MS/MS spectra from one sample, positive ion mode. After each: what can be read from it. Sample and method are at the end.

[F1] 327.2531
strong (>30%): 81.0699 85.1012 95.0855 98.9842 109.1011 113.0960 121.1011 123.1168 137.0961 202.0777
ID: Ion C19H35O4+, likely [M+H]+ of C19H34O4; structure open. RT = 539 s.
Peak formulas, by exact mass: m/z 81.0699 C6H9+; m/z 85.1012 C6H13+; m/z 95.0855 C7H11+; m/z 109.1011 C8H13+; m/z 113.0960 C7H13O+; m/z 123.1168 C9H15+

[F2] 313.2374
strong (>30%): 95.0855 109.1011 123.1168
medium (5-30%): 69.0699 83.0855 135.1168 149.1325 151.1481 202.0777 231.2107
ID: Ion formula C18H33O4+; adduct and structure open. RT = 540 s.
Peak formulas, by exact mass: m/z 69.0699 C5H9+; m/z 83.0855 C6H11+; m/z 95.0855 C7H11+; m/z 109.1011 C8H13+; m/z 123.1168 C9H15+; m/z 135.1168 C10H15+; m/z 149.1325 C11H17+; m/z 151.1481 C11H19+; m/z 231.2107 C17H27+ (CH6O4 lost)

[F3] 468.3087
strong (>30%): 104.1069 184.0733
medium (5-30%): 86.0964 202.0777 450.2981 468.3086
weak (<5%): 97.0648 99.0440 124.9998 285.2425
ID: Fragments are those of a lysophosphatidylcholine. Mass fits LPC 14:0, C22H46NO7P, as [M+H]+. Branching and the place of the chain on the backbone are not determined. RT = 540 s.
Peak formulas, by exact mass: m/z 86.0964 C5H12N+; m/z 104.1069 C5H14NO+; m/z 124.9998 C2H6O4P+; m/z 184.0733 C5H15NO4P+; m/z 450.2981 C22H45NO6P+ (H2O lost); m/z 468.3086 precursor

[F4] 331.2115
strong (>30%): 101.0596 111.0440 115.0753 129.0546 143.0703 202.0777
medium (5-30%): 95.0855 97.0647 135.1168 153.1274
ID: Ion C17H31O6+, likely [M+H]+ of C17H30O6; structure open. Likely class: Fatty Acyls. RT = 542 s.
Peak formulas, by exact mass: m/z 95.0855 C7H11+; m/z 97.0647 C6H9O+; m/z 101.0596 C5H9O2+; m/z 111.0440 C6H7O2+; m/z 115.0753 C6H11O2+; m/z 129.0546 C6H9O3+; m/z 135.1168 C10H15+; m/z 143.0703 C7H11O3+; m/z 153.1274 C10H17O+

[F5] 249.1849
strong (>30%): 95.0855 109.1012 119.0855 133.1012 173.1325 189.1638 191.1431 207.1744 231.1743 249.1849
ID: Ion formula C16H25O2+; adduct and structure open. RT = 543 s.
Peak formulas, by exact mass: m/z 95.0855 C7H11+; m/z 109.1012 C8H13+; m/z 119.0855 C9H11+; m/z 133.1012 C10H13+; m/z 173.1325 C13H17+ (C3H8O2 lost); m/z 189.1638 C14H21+ (C2H4O2 lost); m/z 191.1431 C13H19O+ (C3H6O lost); m/z 207.1744 C14H23O+ (C2H2O lost); m/z 231.1743 C16H23O+ (H2O lost); m/z 249.1849 precursor

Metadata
Mass spectrometer: Orbitrap Exploris 120
Preparation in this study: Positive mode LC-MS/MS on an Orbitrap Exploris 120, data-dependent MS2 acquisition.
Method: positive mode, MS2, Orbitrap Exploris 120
Material: algal extract mixed with marine dissolved organic matter
Title: DOM Interlab LCMS Study - Lab 19
Tags: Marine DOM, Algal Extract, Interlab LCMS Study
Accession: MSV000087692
